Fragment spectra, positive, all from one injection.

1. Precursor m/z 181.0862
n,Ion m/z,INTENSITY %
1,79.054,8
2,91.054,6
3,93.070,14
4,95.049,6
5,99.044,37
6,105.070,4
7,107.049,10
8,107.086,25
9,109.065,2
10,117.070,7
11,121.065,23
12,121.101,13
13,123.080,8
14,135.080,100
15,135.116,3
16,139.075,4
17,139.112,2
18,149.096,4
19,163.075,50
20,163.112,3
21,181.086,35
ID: The ion is C10H13O3+. Confidence 1.00. RT 428 s.
Assigned peaks: 181.086 C10H13O3+ (precursor); 163.075 C10H11O2+ (loss of H2O); 135.080 C9H11O+ (loss of CH2O2); 121.065 C8H9O+ (loss of C2H4O2); 117.070 C9H9+ (loss of CH2O2 + H2O); 107.086 C8H11+ (loss of C2H2O3); 107.049 C7H7O+ (loss of C3H6O2); 99.044 C5H7O2+ (loss of C5H6O); 95.049 C6H7O+ (loss of C4H6O2); 93.070 C7H9+ (loss of C3H4O3); 91.054 C7H7+ (loss of C3H6O3); 79.054 C6H7+

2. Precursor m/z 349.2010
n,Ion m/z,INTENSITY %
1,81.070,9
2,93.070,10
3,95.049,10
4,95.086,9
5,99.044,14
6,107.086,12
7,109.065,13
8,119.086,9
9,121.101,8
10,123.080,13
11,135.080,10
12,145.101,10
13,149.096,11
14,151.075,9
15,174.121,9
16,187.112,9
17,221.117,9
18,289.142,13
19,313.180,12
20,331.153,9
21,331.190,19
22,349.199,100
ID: The ion is C20H29O5+. Confidence 0.99. RT 451 s.
Assigned peaks: 349.199 C20H29O5+ (precursor); 331.190 C20H27O4+ (loss of H2O); 313.180 C20H25O3+ (loss of 2 H2O); 221.117 C13H17O3+; 187.112 C13H15O+; 151.075 C9H11O2+; 149.096 C10H13O+; 145.101 C11H13+; 135.080 C9H11O+; 119.086 C9H11+; 109.065 C7H9O+; 107.086 C8H11+; 99.044 C5H7O2+; 95.086 C7H11+; 95.049 C6H7O+; 93.070 C7H9+; 81.070 C6H9+

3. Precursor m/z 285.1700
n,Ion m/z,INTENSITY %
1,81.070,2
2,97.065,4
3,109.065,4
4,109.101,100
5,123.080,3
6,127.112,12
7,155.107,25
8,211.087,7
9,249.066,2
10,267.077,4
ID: The ion is C15H25O5+. Confidence 0.97. RT 386 s.
Assigned peaks: 155.107 C9H15O2+; 127.112 C8H15O+; 109.101 C8H13+; 97.065 C6H9O+

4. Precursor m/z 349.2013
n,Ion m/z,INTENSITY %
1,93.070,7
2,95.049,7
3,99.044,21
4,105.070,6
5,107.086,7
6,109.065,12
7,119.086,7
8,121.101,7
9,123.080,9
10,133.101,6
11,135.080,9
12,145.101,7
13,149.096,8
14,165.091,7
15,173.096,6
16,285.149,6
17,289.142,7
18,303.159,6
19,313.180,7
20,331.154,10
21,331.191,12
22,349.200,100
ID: The ion is C20H29O5+. Confidence 0.99. RT 403 s.
Assigned peaks: 349.200 C20H29O5+ (precursor); 331.191 C20H27O4+ (loss of H2O); 313.180 C20H25O3+ (loss of 2 H2O); 303.159 C18H23O4+ (loss of C2H6O); 285.149 C18H21O3+ (loss of C2H8O2); 173.096 C12H13O+; 165.091 C10H13O2+; 149.096 C10H13O+; 145.101 C11H13+; 135.080 C9H11O+; 119.086 C9H11+; 109.065 C7H9O+; 107.086 C8H11+; 105.070 C8H9+; 99.044 C5H7O2+; 95.049 C6H7O+; 93.070 C7H9+

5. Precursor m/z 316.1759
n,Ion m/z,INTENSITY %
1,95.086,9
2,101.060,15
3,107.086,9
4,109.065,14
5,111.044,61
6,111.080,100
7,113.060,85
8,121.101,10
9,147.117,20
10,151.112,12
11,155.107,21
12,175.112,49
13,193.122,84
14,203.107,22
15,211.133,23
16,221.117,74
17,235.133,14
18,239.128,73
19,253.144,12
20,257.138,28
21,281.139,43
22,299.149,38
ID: Ion C15H26NO6+, likely [M+NH4]+ of C15H22O6; structure open. Confidence 0.99. RT 409 s.
Assigned peaks: 299.149 C15H23O6+ (loss of NH3); 281.139 C15H21O5+ (loss of H2O + NH3); 257.138 C13H21O5+ (loss of C2H5NO); 253.144 C14H21O4+ (loss of CH5NO2); 239.128 C13H19O4+ (loss of C2H7NO2); 235.133 C14H19O3+ (loss of CH7NO3); 221.117 C13H17O3+ (loss of C2H9NO3); 211.133 C12H19O3+; 203.107 C13H15O2+; 193.122 C12H17O2+; 175.112 C12H15O+; 155.107 C9H15O2+; 151.112 C10H15O+; 147.117 C11H15+; 113.060 C6H9O2+; 111.080 C7H11O+; 111.044 C6H7O2+; 109.065 C7H9O+; 107.086 C8H11+; 101.060 C5H9O2+; 95.086 C7H11+

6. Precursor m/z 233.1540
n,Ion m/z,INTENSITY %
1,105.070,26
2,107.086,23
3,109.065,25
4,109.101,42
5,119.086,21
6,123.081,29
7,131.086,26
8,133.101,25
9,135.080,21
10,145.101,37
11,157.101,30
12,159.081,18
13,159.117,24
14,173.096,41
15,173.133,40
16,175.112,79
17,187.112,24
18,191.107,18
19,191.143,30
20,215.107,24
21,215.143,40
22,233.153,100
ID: The ion is C15H21O2+. Confidence 1.00. RT 407 s.
Assigned peaks: 233.153 C15H21O2+ (precursor); 215.143 C15H19O+ (loss of H2O); 191.143 C13H19O+ (loss of C2H2O); 191.107 C12H15O2+ (loss of C3H6); 187.112 C13H15O+ (loss of C2H6O); 175.112 C12H15O+ (loss of C3H6O); 173.133 C13H17+ (loss of C2H4O2); 173.096 C12H13O+ (loss of C3H8O); 159.117 C12H15+ (loss of C3H6O2); 159.081 C11H11O+ (loss of C4H10O); 157.101 C12H13+ (loss of C3H8O2); 145.101 C11H13+ (loss of C4H8O2); 135.080 C9H11O+ (loss of C6H10O); 131.086 C10H11+; 119.086 C9H11+; 109.101 C8H13+; 109.065 C7H9O+; 107.086 C8H11+; 105.070 C8H9+

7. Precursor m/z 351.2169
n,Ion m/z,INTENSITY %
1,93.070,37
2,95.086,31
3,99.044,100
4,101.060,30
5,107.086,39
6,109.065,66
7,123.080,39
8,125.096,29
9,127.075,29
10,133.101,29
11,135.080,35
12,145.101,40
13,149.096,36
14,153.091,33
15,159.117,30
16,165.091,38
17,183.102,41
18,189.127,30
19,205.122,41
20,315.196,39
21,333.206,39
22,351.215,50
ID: Ion C20H31O5+, likely [M+H]+ of C20H30O5; structure open. Confidence 0.72. RT 371 s.
Assigned peaks: 351.215 C20H31O5+ (precursor); 333.206 C20H29O4+ (loss of H2O); 315.196 C20H27O3+ (loss of 2 H2O); 205.122 C13H17O2+; 189.127 C13H17O+; 183.102 C10H15O3+; 165.091 C10H13O2+; 159.117 C12H15+; 153.091 C9H13O2+; 149.096 C10H13O+; 145.101 C11H13+; 135.080 C9H11O+; 127.075 C7H11O2+; 125.096 C8H13O+; 109.065 C7H9O+; 107.086 C8H11+; 101.060 C5H9O2+; 99.044 C5H7O2+; 95.086 C7H11+; 93.070 C7H9+

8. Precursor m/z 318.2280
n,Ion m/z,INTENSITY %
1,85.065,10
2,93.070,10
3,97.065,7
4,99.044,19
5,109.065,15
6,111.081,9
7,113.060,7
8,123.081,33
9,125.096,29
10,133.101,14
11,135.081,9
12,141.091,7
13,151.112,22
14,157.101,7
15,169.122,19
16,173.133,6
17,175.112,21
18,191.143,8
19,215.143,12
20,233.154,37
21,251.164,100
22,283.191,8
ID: Ion C16H32NO5+, likely [M+NH4]+ of C16H28O5; structure open. Confidence 0.91. RT 408 s.
Assigned peaks: 283.191 C16H27O4+ (loss of H2O + NH3); 251.164 C15H23O3+ (loss of CH9NO2); 233.154 C15H21O2+ (loss of CH11NO3); 215.143 C15H19O+; 191.143 C13H19O+; 173.133 C13H17+; 169.122 C10H17O2+; 157.101 C12H13+; 151.112 C10H15O+; 141.091 C8H13O2+; 135.081 C9H11O+; 125.096 C8H13O+; 113.060 C6H9O2+; 111.081 C7H11O+; 109.065 C7H9O+; 99.044 C5H7O2+; 97.065 C6H9O+; 93.070 C7H9+; 85.065 C5H9O+

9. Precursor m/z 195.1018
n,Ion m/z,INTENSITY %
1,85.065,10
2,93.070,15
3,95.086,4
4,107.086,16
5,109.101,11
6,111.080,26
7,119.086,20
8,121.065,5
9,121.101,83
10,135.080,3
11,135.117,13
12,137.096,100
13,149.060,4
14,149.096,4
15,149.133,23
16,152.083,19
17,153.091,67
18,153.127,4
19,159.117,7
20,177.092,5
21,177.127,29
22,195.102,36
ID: The ion is C11H15O3+. Confidence 1.00. RT 406 s.
Assigned peaks: 195.102 C11H15O3+ (precursor); 177.092 C11H13O2+ (loss of H2O); 153.091 C9H13O2+ (loss of C2H2O); 152.083 C9H12O2+•; 137.096 C9H13O+ (loss of C2H2O2); 121.065 C8H9O+ (loss of C3H6O2); 119.086 C9H11+ (loss of C2H4O3); 111.080 C7H11O+ (loss of C4H4O2); 109.101 C8H13+ (loss of C3H2O3); 107.086 C8H11+ (loss of C3H4O3); 93.070 C7H9+; 85.065 C5H9O+

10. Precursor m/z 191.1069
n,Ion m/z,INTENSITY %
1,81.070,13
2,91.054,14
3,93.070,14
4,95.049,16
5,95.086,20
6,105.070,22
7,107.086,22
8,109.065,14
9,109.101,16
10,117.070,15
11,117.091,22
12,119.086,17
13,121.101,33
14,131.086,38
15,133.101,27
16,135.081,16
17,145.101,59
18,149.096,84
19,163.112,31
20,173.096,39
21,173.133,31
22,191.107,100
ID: The ion is C12H15O2+. Confidence 1.00. RT 405 s.
Assigned peaks: 191.107 C12H15O2+ (precursor); 173.096 C12H13O+ (loss of H2O); 163.112 C11H15O+ (loss of CO); 149.096 C10H13O+ (loss of C2H2O); 145.101 C11H13+ (loss of CH2O2); 135.081 C9H11O+ (loss of C3H4O); 131.086 C10H11+ (loss of C2H4O2); 119.086 C9H11+ (loss of C3H4O2); 117.070 C9H9+ (loss of C3H6O2); 109.101 C8H13+ (loss of C4H2O2); 109.065 C7H9O+ (loss of C5H6O); 107.086 C8H11+ (loss of C4H4O2); 105.070 C8H9+ (loss of C4H6O2); 95.086 C7H11+ (loss of C5H4O2); 95.049 C6H7O+ (loss of C6H8O); 93.070 C7H9+ (loss of C5H6O2); 91.054 C7H7+; 81.070 C6H9+

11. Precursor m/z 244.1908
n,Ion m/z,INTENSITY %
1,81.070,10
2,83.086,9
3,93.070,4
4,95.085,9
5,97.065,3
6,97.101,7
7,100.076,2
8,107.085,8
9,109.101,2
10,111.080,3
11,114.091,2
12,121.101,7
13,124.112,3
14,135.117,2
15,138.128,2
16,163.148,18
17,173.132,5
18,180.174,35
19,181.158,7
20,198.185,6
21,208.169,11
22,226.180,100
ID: Ion C13H26NO3+, likely [M+H]+ of C13H25NO3; structure open. Confidence 0.99. RT 443 s.
Structure candidates for C13H25NO3 [M+H]+, most likely first: 13-amino-13-oxotridecanoic acid, NC(=O)CCCCCCCCCCCC(=O)O (in silico), p=21%; not listed, p=79%
Assigned peaks: 226.180 C13H24NO2+ (loss of H2O); 208.169 C13H22NO+ (loss of 2 H2O); 198.185 C12H24NO+ (loss of CH2O2); 181.158 C12H21O+ (loss of CH5NO2); 180.174 C12H22N+ (loss of CH2O2 + H2O); 173.132 C13H17+ (loss of H9NO3); 163.148 C12H19+ (loss of CH7NO3); 107.085 C8H11+; 97.101 C7H13+; 95.085 C7H11+; 93.070 C7H9+; 83.086 C6H11+; 81.070 C6H9+

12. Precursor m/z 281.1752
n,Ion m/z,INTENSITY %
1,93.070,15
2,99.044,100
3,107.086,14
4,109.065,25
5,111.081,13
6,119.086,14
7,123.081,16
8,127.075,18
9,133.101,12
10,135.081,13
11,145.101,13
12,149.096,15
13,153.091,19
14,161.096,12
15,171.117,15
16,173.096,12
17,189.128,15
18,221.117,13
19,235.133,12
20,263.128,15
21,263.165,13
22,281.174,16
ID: Ion C16H25O4+, likely [M+H]+ of C16H24O4; structure open. Confidence 0.82. RT 401 s.
Assigned peaks: 281.174 C16H25O4+ (precursor); 263.165 C16H23O3+ (loss of H2O); 235.133 C14H19O3+ (loss of C2H6O); 221.117 C13H17O3+ (loss of C3H8O); 189.128 C13H17O+ (loss of C3H8O3); 171.117 C13H15+; 161.096 C11H13O+; 153.091 C9H13O2+; 149.096 C10H13O+; 145.101 C11H13+; 135.081 C9H11O+; 127.075 C7H11O2+; 119.086 C9H11+; 111.081 C7H11O+; 109.065 C7H9O+; 107.086 C8H11+; 99.044 C5H7O2+; 93.070 C7H9+

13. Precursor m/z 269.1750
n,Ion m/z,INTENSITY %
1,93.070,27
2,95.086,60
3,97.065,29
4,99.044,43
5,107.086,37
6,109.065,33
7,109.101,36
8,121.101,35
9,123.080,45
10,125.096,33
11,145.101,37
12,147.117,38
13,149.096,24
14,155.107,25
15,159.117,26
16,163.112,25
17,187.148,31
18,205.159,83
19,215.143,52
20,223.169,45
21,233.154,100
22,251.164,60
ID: The ion is C15H25O4+. Confidence 0.99. RT 477 s.
Assigned peaks: 251.164 C15H23O3+ (loss of H2O); 233.154 C15H21O2+ (loss of 2 H2O); 223.169 C14H23O2+ (loss of CH2O2); 215.143 C15H19O+ (loss of 3 H2O); 205.159 C14H21O+ (loss of CH2O2 + H2O); 187.148 C14H19+ (loss of CH6O4); 163.112 C11H15O+; 159.117 C12H15+; 155.107 C9H15O2+; 149.096 C10H13O+; 147.117 C11H15+; 145.101 C11H13+; 125.096 C8H13O+; 109.101 C8H13+; 109.065 C7H9O+; 107.086 C8H11+; 99.044 C5H7O2+; 97.065 C6H9O+; 95.086 C7H11+; 93.070 C7H9+

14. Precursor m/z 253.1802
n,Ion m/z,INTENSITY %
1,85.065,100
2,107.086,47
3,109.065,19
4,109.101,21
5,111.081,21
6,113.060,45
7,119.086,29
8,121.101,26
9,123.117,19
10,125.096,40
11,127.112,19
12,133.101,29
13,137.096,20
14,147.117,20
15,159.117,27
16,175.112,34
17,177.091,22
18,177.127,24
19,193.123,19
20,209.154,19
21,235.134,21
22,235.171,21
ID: The ion is C15H25O3+. Confidence 1.00. RT 416 s.
Assigned peaks: 209.154 C13H21O2+ (loss of C2H4O); 193.123 C12H17O2+ (loss of C3H8O); 177.127 C12H17O+ (loss of C3H8O2); 175.112 C12H15O+ (loss of C3H10O2); 159.117 C12H15+ (loss of C3H10O3); 147.117 C11H15+; 137.096 C9H13O+; 127.112 C8H15O+; 125.096 C8H13O+; 123.117 C9H15+; 119.086 C9H11+; 113.060 C6H9O2+; 111.081 C7H11O+; 109.101 C8H13+; 109.065 C7H9O+; 107.086 C8H11+; 85.065 C5H9O+

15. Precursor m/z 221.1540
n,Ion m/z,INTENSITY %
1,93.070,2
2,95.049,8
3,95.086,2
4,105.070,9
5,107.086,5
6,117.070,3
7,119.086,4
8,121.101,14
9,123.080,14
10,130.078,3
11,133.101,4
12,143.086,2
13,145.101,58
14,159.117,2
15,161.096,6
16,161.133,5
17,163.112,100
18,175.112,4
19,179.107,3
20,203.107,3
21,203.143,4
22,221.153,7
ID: The ion is C14H21O2+. Confidence 1.00. RT 457 s.
Assigned peaks: 221.153 C14H21O2+ (precursor); 203.143 C14H19O+ (loss of H2O); 163.112 C11H15O+ (loss of C3H6O); 161.133 C12H17+ (loss of C2H4O2); 161.096 C11H13O+ (loss of C3H8O); 145.101 C11H13+ (loss of C3H8O2); 119.086 C9H11+; 107.086 C8H11+; 105.070 C8H9+; 95.049 C6H7O+

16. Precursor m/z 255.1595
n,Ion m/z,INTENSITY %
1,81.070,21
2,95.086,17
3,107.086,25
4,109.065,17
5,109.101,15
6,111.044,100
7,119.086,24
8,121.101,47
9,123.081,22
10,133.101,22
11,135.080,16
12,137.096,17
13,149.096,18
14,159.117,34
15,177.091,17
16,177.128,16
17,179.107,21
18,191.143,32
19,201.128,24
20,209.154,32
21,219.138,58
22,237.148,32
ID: Ion C14H23O4+, likely [M+H]+ of C14H22O4; structure open. Confidence 0.93. RT 422 s.
Assigned peaks: 237.148 C14H21O3+ (loss of H2O); 219.138 C14H19O2+ (loss of 2 H2O); 209.154 C13H21O2+ (loss of CH2O2); 201.128 C14H17O+ (loss of 3 H2O); 191.143 C13H19O+ (loss of CH2O2 + H2O); 179.107 C11H15O2+ (loss of C3H8O2); 177.128 C12H17O+ (loss of C2H6O3); 177.091 C11H13O2+ (loss of C3H10O2); 159.117 C12H15+ (loss of C2H8O4); 149.096 C10H13O+; 137.096 C9H13O+; 135.080 C9H11O+; 119.086 C9H11+; 111.044 C6H7O2+; 109.101 C8H13+; 109.065 C7H9O+; 107.086 C8H11+; 95.086 C7H11+; 81.070 C6H9+

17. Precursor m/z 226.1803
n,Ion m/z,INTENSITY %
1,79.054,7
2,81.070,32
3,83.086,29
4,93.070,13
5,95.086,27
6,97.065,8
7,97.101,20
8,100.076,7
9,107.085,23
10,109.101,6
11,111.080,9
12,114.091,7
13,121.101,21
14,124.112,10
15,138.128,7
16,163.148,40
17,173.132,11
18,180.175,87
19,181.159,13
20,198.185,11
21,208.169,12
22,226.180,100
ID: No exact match. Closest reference: Brassylic acid, O=C(O)CCCCCCCCCCCC(=O)O ([M+H-H2O]+ 227.1642), shifted by -0.9840 (+HN -O). That gives C13H24NO2+. Likely change: O replaced by NH (such as acid to amide). Treat the relationship as a lead only. May be an in-source fragment of scan 11. RT 443 s.
Assigned peaks: 226.180 C13H24NO2+ (precursor); 208.169 C13H22NO+ (loss of H2O); 181.159 C12H21O+ (loss of CH3NO); 180.175 C12H22N+ (loss of CH2O2); 173.132 C13H17+ (loss of 2 H2O + NH3); 163.148 C12H19+ (loss of CH5NO2); 138.128 C9H16N+ (loss of C4H8O2); 124.112 C8H14N+; 114.091 C6H12NO+; 111.080 C7H11O+; 109.101 C8H13+; 107.085 C8H11+; 100.076 C5H10NO+; 97.101 C7H13+; 97.065 C6H9O+; 95.086 C7H11+; 93.070 C7H9+; 83.086 C6H11+; 81.070 C6H9+; 79.054 C6H7+

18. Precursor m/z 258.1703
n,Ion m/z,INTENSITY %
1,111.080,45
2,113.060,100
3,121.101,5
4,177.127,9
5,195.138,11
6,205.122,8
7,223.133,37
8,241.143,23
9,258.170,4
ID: The ion is C13H24NO4+. Confidence 1.00. RT 383 s.
Assigned peaks: 258.170 C13H24NO4+ (precursor); 241.143 C13H21O4+ (loss of NH3); 223.133 C13H19O3+ (loss of H2O + NH3); 205.122 C13H17O2+ (loss of 2 H2O + NH3); 195.138 C12H19O2+ (loss of CH5NO2); 177.127 C12H17O+ (loss of CH7NO3); 113.060 C6H9O2+; 111.080 C7H11O+

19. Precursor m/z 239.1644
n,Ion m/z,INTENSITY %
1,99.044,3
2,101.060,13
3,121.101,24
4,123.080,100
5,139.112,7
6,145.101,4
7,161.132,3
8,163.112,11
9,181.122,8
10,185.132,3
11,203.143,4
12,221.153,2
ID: The ion is C14H23O3+. Confidence 0.97. RT 432 s.
Assigned peaks: 181.122 C11H17O2+ (loss of C3H6O); 163.112 C11H15O+ (loss of C3H8O2); 145.101 C11H13+ (loss of C3H10O3); 139.112 C9H15O+; 101.060 C5H9O2+

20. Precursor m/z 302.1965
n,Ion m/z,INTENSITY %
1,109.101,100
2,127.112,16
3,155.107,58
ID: Ion C15H28NO5+, likely [M+NH4]+ of C15H24O5; structure open. Confidence 0.96. RT 385 s.
Assigned peaks: 155.107 C9H15O2+; 127.112 C8H15O+; 109.101 C8H13+

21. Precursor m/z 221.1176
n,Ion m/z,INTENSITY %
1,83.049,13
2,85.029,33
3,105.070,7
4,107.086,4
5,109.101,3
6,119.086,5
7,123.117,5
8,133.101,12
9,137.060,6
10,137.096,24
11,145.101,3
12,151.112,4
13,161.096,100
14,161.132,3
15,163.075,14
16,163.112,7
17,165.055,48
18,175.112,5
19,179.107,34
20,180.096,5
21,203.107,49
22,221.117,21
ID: The ion is C13H17O3+. Confidence 1.00. RT 398 s.
Assigned peaks: 221.117 C13H17O3+ (precursor); 203.107 C13H15O2+ (loss of H2O); 179.107 C11H15O2+ (loss of C2H2O); 175.112 C12H15O+ (loss of CH2O2); 165.055 C9H9O3+ (loss of C4H8); 163.112 C11H15O+ (loss of C2H2O2); 163.075 C10H11O2+ (loss of C3H6O); 161.096 C11H13O+ (loss of C2H4O2); 151.112 C10H15O+ (loss of C3H2O2); 137.096 C9H13O+ (loss of C4H4O2); 137.060 C8H9O2+ (loss of C5H8O); 123.117 C9H15+ (loss of C4H2O3); 119.086 C9H11+; 105.070 C8H9+; 85.029 C4H5O2+; 83.049 C5H7O+

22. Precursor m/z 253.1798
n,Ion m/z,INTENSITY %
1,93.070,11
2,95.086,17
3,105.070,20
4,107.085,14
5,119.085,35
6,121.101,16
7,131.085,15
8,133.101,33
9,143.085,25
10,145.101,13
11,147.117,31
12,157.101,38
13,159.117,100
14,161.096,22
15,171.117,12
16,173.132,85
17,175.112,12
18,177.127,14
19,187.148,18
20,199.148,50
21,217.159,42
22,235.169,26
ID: Ion C15H25O3+, likely [M+H]+ of C15H24O3; structure open. Confidence 0.84. RT 443 s.
Assigned peaks: 235.169 C15H23O2+ (loss of H2O); 217.159 C15H21O+ (loss of 2 H2O); 199.148 C15H19+ (loss of 3 H2O); 187.148 C14H19+ (loss of CH6O3); 177.127 C12H17O+ (loss of C3H8O2); 175.112 C12H15O+ (loss of C3H10O2); 173.132 C13H17+ (loss of C2H8O3); 171.117 C13H15+ (loss of C2H10O3); 159.117 C12H15+ (loss of C3H10O3); 157.101 C12H13+ (loss of C3H12O3); 147.117 C11H15+; 131.085 C10H11+; 119.085 C9H11+; 107.085 C8H11+; 105.070 C8H9+; 95.086 C7H11+; 93.070 C7H9+

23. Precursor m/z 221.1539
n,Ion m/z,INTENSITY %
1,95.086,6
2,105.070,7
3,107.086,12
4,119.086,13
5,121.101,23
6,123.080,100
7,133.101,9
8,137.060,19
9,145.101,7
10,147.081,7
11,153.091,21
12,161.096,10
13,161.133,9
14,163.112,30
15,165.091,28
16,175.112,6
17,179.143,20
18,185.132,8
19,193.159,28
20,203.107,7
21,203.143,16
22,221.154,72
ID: The ion is C14H21O2+. Confidence 1.00. RT 433 s.
Assigned peaks: 221.154 C14H21O2+ (precursor); 203.143 C14H19O+ (loss of H2O); 193.159 C13H21O+ (loss of CO); 185.132 C14H17+ (loss of 2 H2O); 179.143 C12H19O+ (loss of C2H2O); 175.112 C12H15O+ (loss of C2H6O); 165.091 C10H13O2+ (loss of C4H8); 163.112 C11H15O+ (loss of C3H6O); 161.133 C12H17+ (loss of C2H4O2); 161.096 C11H13O+ (loss of C3H8O); 153.091 C9H13O2+ (loss of C5H8); 147.081 C10H11O+ (loss of C4H10O); 145.101 C11H13+ (loss of C3H8O2); 137.060 C8H9O2+ (loss of C6H12); 119.086 C9H11+; 107.086 C8H11+; 105.070 C8H9+; 95.086 C7H11+

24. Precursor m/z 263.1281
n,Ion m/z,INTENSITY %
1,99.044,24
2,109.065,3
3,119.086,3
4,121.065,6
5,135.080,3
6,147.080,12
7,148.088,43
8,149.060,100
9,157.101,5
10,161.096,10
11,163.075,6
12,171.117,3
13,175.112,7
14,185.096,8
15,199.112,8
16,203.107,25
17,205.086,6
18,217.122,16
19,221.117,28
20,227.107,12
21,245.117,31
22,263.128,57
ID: The ion is C15H19O4+. Confidence 1.00. RT 447 s.
Assigned peaks: 263.128 C15H19O4+ (precursor); 245.117 C15H17O3+ (loss of H2O); 227.107 C15H15O2+ (loss of 2 H2O); 221.117 C13H17O3+ (loss of C2H2O); 217.122 C14H17O2+ (loss of CH2O2); 205.086 C12H13O3+ (loss of C3H6O); 203.107 C13H15O2+ (loss of C2H4O2); 199.112 C14H15O+ (loss of CH2O2 + H2O); 185.096 C13H13O+ (loss of C2H6O3); 175.112 C12H15O+ (loss of C3H4O3); 163.075 C10H11O2+; 161.096 C11H13O+; 157.101 C12H13+; 149.060 C9H9O2+; 148.088 C10H12O+•; 147.080 C10H11O+; 121.065 C8H9O+; 99.044 C5H7O2+

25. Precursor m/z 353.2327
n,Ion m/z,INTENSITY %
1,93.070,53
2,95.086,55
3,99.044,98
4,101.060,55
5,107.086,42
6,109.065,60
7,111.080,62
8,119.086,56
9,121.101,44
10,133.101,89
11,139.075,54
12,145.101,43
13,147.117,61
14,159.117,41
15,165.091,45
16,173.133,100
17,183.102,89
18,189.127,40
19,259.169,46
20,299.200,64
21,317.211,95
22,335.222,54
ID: Ion C20H33O5+, likely [M+H]+ of C20H32O5; structure open. Confidence 0.85. RT 395 s.
Assigned peaks: 335.222 C20H31O4+ (loss of H2O); 317.211 C20H29O3+ (loss of 2 H2O); 299.200 C20H27O2+ (loss of 3 H2O); 259.169 C17H23O2+ (loss of C3H10O3); 189.127 C13H17O+; 183.102 C10H15O3+; 173.133 C13H17+; 165.091 C10H13O2+; 159.117 C12H15+; 147.117 C11H15+; 145.101 C11H13+; 139.075 C8H11O2+; 119.086 C9H11+; 111.080 C7H11O+; 109.065 C7H9O+; 107.086 C8H11+; 101.060 C5H9O2+; 99.044 C5H7O2+; 95.086 C7H11+; 93.070 C7H9+

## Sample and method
Source given for the study: environmental samples
MS platform: Q Exactive
Preparation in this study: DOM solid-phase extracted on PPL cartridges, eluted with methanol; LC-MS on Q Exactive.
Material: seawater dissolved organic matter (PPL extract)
Extract: PPL solid-phase extraction, methanol
Setting: water depth 2 m
Project: DOM - Patagonia Fjord
